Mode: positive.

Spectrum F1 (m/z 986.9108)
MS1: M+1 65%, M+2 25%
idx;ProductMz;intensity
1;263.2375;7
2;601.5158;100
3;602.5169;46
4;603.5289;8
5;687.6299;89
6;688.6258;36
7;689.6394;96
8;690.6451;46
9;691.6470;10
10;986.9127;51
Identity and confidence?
Composition C63H120NO6+; not identified further. Class: Glycerolipids. Confidence 1.00. Eluted at 652 s. CE 20.
Peaks:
  m/z 263.2375 C18H31O+
  m/z 601.5158 C39H69O4+
  m/z 687.6299 C45H83O4+
  m/z 688.6258 C44H82NO4+
  m/z 689.6394 C45H85O4+
  m/z 986.9127 C63H120NO6+ (precursor)

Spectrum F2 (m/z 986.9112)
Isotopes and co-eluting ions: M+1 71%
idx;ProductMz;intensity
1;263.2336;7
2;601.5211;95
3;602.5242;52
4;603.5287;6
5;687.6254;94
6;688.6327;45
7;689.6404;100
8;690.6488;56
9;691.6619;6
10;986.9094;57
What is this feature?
triacylglycerol; TG 60:3; C63H116O6; [M+NH4]+. Eluted at 651 s. CE 20.
Peaks:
  m/z 601.5211 C39H69O4+
  m/z 687.6254 C45H83O4+
  m/z 689.6404 C45H85O4+
  m/z 691.6619 C45H87O4+
  m/z 986.9094 C63H120NO6+ (precursor)

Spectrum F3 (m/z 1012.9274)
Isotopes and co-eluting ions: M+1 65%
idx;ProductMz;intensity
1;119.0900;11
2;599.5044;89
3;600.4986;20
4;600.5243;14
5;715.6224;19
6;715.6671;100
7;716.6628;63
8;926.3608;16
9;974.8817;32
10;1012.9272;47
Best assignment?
Composition C65H122NO6+; not identified further. Class: Glycerolipids. Confidence 1.00. Eluted at 658 s. CE 20.
Peaks:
  m/z 599.5044 C39H67O4+
  m/z 600.4986 C38H66NO4+
  m/z 600.5243 C35H70NO6+
  m/z 715.6224 C46H83O5+
  m/z 1012.9272 C65H122NO6+ (precursor)

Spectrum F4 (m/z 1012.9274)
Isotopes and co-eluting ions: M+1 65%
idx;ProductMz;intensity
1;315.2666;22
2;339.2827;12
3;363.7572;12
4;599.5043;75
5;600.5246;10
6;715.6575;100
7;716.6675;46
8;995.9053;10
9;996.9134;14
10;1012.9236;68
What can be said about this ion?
Level 3: TG 62:4 | C65H118O6 | [M+NH4]+. Sum composition; the individual chains are not resolved. Eluted at 658 s. CE 20.
Peaks:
  m/z 315.2666 C22H35O+
  m/z 599.5043 C39H67O4+
  m/z 600.5246 C35H70NO6+
  m/z 715.6575 C47H87O4+
  m/z 995.9053 C65H119O6+ loss of NH3
  m/z 1012.9236 C65H122NO6+ (precursor)

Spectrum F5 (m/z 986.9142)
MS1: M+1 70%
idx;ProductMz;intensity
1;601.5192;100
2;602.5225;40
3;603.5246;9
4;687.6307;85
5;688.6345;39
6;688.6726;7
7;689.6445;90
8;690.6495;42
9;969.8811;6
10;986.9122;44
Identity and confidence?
Tentative composition C63H120NO6+. Eluted at 649 s. CE 20.
Peaks:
  m/z 601.5192 C39H69O4+
  m/z 687.6307 C45H83O4+
  m/z 689.6445 C45H85O4+
  m/z 969.8811 C63H117O6+ loss of NH3
  m/z 986.9122 C63H120NO6+ (precursor)

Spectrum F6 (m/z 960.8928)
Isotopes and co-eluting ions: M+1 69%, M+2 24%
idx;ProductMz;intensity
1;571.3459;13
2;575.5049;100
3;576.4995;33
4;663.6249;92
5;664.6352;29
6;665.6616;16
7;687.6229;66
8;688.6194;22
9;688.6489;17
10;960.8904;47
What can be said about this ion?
Composition C61H118NO6+; not identified further. Class: Glycerolipids. Confidence 1.00. Eluted at 653 s. CE 20.
Peaks:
  m/z 575.5049 C37H67O4+
  m/z 576.4995 C36H66NO4+
  m/z 663.6249 C43H83O4+
  m/z 687.6229 C45H83O4+
  m/z 688.6194 C44H82NO4+
  m/z 688.6489 C41H86NO6+
  m/z 960.8904 C61H118NO6+ (precursor)

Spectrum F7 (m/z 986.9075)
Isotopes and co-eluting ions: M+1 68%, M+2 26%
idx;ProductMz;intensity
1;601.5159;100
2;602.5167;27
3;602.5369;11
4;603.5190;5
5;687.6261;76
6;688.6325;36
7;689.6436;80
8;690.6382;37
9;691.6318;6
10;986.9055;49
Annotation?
Composition C63H120NO6+; not identified further. Class: Glycerolipids. Confidence 1.00. Eluted at 654 s. CE 20.
Peaks:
  m/z 601.5159 C39H69O4+
  m/z 602.5369 C35H72NO6+
  m/z 687.6261 C45H83O4+
  m/z 689.6436 C45H85O4+
  m/z 690.6382 C44H84NO4+
  m/z 986.9055 C63H120NO6+ (precursor)

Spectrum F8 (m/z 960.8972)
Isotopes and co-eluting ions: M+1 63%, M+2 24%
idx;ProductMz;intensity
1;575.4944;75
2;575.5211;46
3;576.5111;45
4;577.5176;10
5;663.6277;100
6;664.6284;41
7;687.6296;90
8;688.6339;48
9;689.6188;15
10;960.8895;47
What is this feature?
Composition C61H118NO6+; not identified further. Class: Glycerolipids. Confidence 1.00. Eluted at 651 s. CE 20.
Peaks:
  m/z 575.5211 C34H71O6+
  m/z 577.5176 C37H69O4+
  m/z 663.6277 C43H83O4+
  m/z 687.6296 C45H83O4+
  m/z 960.8895 C61H118NO6+ (precursor)

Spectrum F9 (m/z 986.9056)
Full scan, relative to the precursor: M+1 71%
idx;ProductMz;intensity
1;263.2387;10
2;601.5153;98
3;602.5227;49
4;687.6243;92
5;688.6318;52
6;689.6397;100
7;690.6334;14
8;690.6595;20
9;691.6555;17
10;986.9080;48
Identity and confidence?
Level 3: TG 60:3 | C63H116O6 | [M+NH4]+. Eluted at 656 s. CE 20.
Peaks:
  m/z 263.2387 C18H31O+
  m/z 601.5153 C39H69O4+
  m/z 687.6243 C45H83O4+
  m/z 689.6397 C45H85O4+
  m/z 691.6555 C45H87O4+
  m/z 986.9080 C63H120NO6+ (precursor)

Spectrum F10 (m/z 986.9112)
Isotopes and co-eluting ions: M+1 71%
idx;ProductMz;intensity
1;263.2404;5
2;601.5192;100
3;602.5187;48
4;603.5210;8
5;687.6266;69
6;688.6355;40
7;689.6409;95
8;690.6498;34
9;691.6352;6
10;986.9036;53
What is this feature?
Composition C63H120NO6+; not identified further. Class: Glycerolipids. Confidence 1.00. Eluted at 651 s. CE 20.
Peaks:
  m/z 601.5192 C39H69O4+
  m/z 602.5187 C38H68NO4+
  m/z 687.6266 C45H83O4+
  m/z 689.6409 C45H85O4+
  m/z 986.9036 C63H120NO6+ (precursor)

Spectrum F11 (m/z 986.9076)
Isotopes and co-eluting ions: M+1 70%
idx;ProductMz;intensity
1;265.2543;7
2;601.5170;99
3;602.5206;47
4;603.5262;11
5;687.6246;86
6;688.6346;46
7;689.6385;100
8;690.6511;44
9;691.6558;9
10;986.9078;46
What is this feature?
Lipid: TG 60:3 (C63H116O6, [M+NH4]+). Eluted at 653 s. CE 20.
Peaks:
  m/z 265.2543 C18H33O+
  m/z 601.5170 C39H69O4+
  m/z 687.6246 C45H83O4+
  m/z 689.6385 C45H85O4+
  m/z 986.9078 C63H120NO6+ (precursor)

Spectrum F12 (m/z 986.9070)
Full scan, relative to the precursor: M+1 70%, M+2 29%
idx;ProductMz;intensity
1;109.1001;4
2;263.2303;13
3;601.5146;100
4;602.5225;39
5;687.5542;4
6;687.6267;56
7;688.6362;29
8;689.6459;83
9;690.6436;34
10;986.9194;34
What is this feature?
Composition C63H120NO6+; not identified further. Class: Glycerolipids. Confidence 1.00. Eluted at 654 s. CE 20.
Peaks:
  m/z 109.1001 C8H13+
  m/z 601.5146 C39H69O4+
  m/z 687.6267 C45H83O4+
  m/z 689.6459 C45H85O4+
  m/z 690.6436 C44H84NO4+
  m/z 986.9194 C63H120NO6+ (precursor)

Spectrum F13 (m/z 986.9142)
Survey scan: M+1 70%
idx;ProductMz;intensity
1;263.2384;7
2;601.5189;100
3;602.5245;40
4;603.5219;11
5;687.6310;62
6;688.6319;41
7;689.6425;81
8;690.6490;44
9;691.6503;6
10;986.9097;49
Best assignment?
Tentative composition C63H120NO6+. Eluted at 649 s. CE 20.
Peaks:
  m/z 263.2384 C18H31O+
  m/z 601.5189 C39H69O4+
  m/z 687.6310 C45H83O4+
  m/z 689.6425 C45H85O4+
  m/z 986.9097 C63H120NO6+ (precursor)

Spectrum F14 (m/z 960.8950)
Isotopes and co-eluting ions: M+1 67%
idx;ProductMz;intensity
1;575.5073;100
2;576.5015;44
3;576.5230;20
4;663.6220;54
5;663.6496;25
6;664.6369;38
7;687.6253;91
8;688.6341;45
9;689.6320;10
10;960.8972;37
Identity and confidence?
Composition C61H118NO6+; not identified further. Class: Glycerolipids. Confidence 1.00. Eluted at 649 s. CE 20.
Peaks:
  m/z 575.5073 C37H67O4+
  m/z 576.5015 C36H66NO4+
  m/z 576.5230 C33H70NO6+
  m/z 687.6253 C45H83O4+
  m/z 960.8972 C61H118NO6+ (precursor)

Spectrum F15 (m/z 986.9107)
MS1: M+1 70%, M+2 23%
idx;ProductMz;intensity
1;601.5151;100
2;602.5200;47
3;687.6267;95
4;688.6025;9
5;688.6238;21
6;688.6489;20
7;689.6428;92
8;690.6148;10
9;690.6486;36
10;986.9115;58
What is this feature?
Composition C63H120NO6+; not identified further. Class: Glycerolipids. Confidence 1.00. Eluted at 654 s. CE 20.
Peaks:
  m/z 601.5151 C39H69O4+
  m/z 687.6267 C45H83O4+
  m/z 688.6238 C44H82NO4+
  m/z 688.6489 C41H86NO6+
  m/z 689.6428 C45H85O4+
  m/z 986.9115 C63H120NO6+ (precursor)

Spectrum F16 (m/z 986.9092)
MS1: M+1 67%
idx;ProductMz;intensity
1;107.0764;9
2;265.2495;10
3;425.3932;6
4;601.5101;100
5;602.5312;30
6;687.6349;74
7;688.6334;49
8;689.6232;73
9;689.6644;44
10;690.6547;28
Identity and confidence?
Composition C63H120NO6+; not identified further. Class: Glycerolipids. Confidence 0.99. Eluted at 656 s. CE 20.
Peaks:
  m/z 602.5312 C35H72NO6+

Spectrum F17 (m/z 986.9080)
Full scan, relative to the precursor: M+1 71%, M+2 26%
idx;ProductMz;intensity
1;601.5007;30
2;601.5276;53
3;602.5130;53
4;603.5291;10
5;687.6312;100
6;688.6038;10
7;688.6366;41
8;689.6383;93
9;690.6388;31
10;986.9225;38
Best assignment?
Composition C63H120NO6+; not identified further. Class: Glycerolipids. Confidence 0.99. Eluted at 655 s. CE 20.
Peaks:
  m/z 602.5130 C38H68NO4+
  m/z 687.6312 C45H83O4+
  m/z 986.9225 C63H120NO6+ (precursor)

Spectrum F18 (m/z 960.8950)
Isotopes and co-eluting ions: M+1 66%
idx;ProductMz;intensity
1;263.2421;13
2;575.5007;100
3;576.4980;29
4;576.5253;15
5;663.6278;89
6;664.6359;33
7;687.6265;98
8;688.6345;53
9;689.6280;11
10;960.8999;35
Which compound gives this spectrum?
Composition C61H118NO6+; not identified further. Class: Glycerolipids. Confidence 1.00. Eluted at 652 s. CE 20.
Peaks:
  m/z 575.5007 C37H67O4+
  m/z 576.4980 C36H66NO4+
  m/z 663.6278 C43H83O4+
  m/z 687.6265 C45H83O4+
  m/z 960.8999 C61H118NO6+ (precursor)

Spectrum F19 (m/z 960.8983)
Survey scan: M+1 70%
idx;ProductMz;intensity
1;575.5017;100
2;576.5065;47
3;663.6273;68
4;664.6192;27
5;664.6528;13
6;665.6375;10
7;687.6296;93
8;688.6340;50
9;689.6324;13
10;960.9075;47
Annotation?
Composition C61H118NO6+; not identified further. Class: Glycerolipids. Confidence 1.00. Eluted at 650 s. CE 20.
Peaks:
  m/z 575.5017 C37H67O4+
  m/z 663.6273 C43H83O4+
  m/z 664.6192 C42H82NO4+
  m/z 687.6296 C45H83O4+

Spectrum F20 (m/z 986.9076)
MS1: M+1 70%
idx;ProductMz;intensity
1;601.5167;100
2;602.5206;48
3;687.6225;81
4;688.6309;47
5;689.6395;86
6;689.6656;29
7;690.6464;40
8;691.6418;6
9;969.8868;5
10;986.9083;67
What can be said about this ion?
Composition C63H120NO6+; not identified further. Class: Glycerolipids. Confidence 1.00. Eluted at 653 s. CE 20.
Peaks:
  m/z 601.5167 C39H69O4+
  m/z 689.6395 C45H85O4+
  m/z 969.8868 C63H117O6+ loss of NH3
  m/z 986.9083 C63H120NO6+ (precursor)

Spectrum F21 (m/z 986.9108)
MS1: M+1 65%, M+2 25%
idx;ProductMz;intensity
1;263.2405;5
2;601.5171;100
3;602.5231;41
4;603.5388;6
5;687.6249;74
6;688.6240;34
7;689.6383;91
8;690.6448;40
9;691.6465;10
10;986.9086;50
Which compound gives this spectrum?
Composition C63H120NO6+; not identified further. Class: Glycerolipids. Confidence 1.00. Eluted at 652 s. CE 20.
Peaks:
  m/z 601.5171 C39H69O4+
  m/z 603.5388 C39H71O4+
  m/z 687.6249 C45H83O4+
  m/z 688.6240 C44H82NO4+
  m/z 690.6448 C44H84NO4+
  m/z 986.9086 C63H120NO6+ (precursor)

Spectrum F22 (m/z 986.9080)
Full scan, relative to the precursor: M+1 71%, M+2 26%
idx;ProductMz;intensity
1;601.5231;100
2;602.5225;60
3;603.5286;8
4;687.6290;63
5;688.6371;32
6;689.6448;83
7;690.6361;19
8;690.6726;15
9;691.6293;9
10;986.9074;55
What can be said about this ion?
Lipid: TG 60:3 (C63H116O6, [M+NH4]+). Eluted at 655 s. CE 20.
Peaks:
  m/z 601.5231 C39H69O4+
  m/z 687.6290 C45H83O4+
  m/z 689.6448 C45H85O4+
  m/z 690.6361 C44H84NO4+
  m/z 690.6726 C45H88NO3+
  m/z 691.6293 C44H83O5+
  m/z 986.9074 C63H120NO6+ (precursor)

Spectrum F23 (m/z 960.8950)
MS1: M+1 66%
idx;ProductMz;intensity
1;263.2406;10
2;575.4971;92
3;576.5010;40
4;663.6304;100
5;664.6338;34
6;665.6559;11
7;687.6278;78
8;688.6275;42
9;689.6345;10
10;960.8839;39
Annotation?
Composition C61H118NO6+; not identified further. Class: Glycerolipids. Confidence 1.00. Eluted at 652 s. CE 20.
Peaks:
  m/z 663.6304 C43H83O4+
  m/z 687.6278 C45H83O4+
  m/z 688.6275 C44H82NO4+

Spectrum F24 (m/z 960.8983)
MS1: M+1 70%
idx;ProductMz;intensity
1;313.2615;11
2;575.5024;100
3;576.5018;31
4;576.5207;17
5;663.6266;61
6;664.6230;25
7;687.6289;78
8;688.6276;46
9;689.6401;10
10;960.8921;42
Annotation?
Composition C61H118NO6+; not identified further. Class: Glycerolipids. Confidence 1.00. Eluted at 650 s. CE 20.
Peaks:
  m/z 575.5024 C37H67O4+
  m/z 576.5018 C36H66NO4+
  m/z 576.5207 C33H70NO6+
  m/z 663.6266 C43H83O4+
  m/z 664.6230 C42H82NO4+
  m/z 687.6289 C45H83O4+
  m/z 688.6276 C44H82NO4+
  m/z 689.6401 C45H85O4+
  m/z 960.8921 C61H118NO6+ (precursor)

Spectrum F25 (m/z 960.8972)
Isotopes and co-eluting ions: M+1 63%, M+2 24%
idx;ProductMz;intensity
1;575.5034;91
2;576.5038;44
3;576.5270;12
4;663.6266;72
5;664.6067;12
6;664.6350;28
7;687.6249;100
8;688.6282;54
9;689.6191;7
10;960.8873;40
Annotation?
Composition C61H118NO6+; not identified further. Class: Glycerolipids. Confidence 1.00. Eluted at 651 s. CE 20.
Peaks:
  m/z 575.5034 C37H67O4+
  m/z 663.6266 C43H83O4+
  m/z 687.6249 C45H83O4+
  m/z 688.6282 C44H82NO4+
  m/z 960.8873 C61H118NO6+ (precursor)

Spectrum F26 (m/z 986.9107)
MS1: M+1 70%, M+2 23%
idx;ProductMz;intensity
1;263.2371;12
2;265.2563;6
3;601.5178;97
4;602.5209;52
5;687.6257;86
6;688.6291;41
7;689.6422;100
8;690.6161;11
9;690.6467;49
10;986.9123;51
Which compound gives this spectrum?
Composition C63H120NO6+; not identified further. Class: Glycerolipids. Confidence 1.00. Eluted at 654 s. CE 20.
Peaks:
  m/z 263.2371 C18H31O+
  m/z 601.5178 C39H69O4+
  m/z 687.6257 C45H83O4+
  m/z 689.6422 C45H85O4+
  m/z 986.9123 C63H120NO6+ (precursor)

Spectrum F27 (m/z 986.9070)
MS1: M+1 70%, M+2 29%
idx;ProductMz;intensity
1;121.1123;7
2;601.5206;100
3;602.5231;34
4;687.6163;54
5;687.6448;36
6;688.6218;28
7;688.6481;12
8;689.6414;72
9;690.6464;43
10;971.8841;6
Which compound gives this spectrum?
Composition C63H120NO6+; not identified further. Class: Glycerolipids. Confidence 1.00. Eluted at 655 s. CE 20.
Peaks:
  m/z 601.5206 C39H69O4+
  m/z 687.6448 C42H87O6+
  m/z 688.6218 C44H82NO4+
  m/z 689.6414 C45H85O4+

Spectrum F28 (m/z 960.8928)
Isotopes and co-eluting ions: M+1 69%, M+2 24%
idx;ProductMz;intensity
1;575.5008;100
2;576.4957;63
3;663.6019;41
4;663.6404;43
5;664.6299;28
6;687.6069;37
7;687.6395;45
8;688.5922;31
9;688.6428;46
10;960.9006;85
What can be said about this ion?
Composition C61H118NO6+; not identified further. Class: Glycerolipids. Confidence 0.94. Eluted at 653 s. CE 20.
Peaks:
  m/z 575.5008 C37H67O4+
  m/z 576.4957 C36H66NO4+
  m/z 688.6428 C41H86NO6+
  m/z 960.9006 C61H118NO6+ (precursor)

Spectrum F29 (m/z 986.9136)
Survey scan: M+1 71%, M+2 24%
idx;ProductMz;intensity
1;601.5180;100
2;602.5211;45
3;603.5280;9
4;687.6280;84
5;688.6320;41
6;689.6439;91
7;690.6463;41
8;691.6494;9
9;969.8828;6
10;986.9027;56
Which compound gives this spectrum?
[M+NH4]+ of TG 60:3, C63H116O6 (rule-based lipid annotation). Eluted at 650 s. CE 20.
Peaks:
  m/z 601.5180 C39H69O4+
  m/z 687.6280 C45H83O4+
  m/z 689.6439 C45H85O4+
  m/z 969.8828 C63H117O6+ loss of NH3
  m/z 986.9027 C63H120NO6+ (precursor)

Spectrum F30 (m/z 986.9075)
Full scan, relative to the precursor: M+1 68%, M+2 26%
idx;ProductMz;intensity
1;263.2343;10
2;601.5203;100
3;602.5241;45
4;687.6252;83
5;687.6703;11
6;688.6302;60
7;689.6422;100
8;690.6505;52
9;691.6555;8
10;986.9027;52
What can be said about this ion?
[M+NH4]+ of TG 60:3, C63H116O6 (rule-based lipid annotation). Eluted at 653 s. CE 20.
Peaks:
  m/z 601.5203 C39H69O4+
  m/z 687.6252 C45H83O4+
  m/z 687.6703 C46H87O3+
  m/z 689.6422 C45H85O4+
  m/z 986.9027 C63H120NO6+ (precursor)

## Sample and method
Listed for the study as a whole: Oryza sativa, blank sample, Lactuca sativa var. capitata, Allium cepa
Acquired on: Waters Xevo G2 Q-Tof
This injection: tissue: caryopsis; organism: Oryza sativa; cultivar: Koshihikari
Project: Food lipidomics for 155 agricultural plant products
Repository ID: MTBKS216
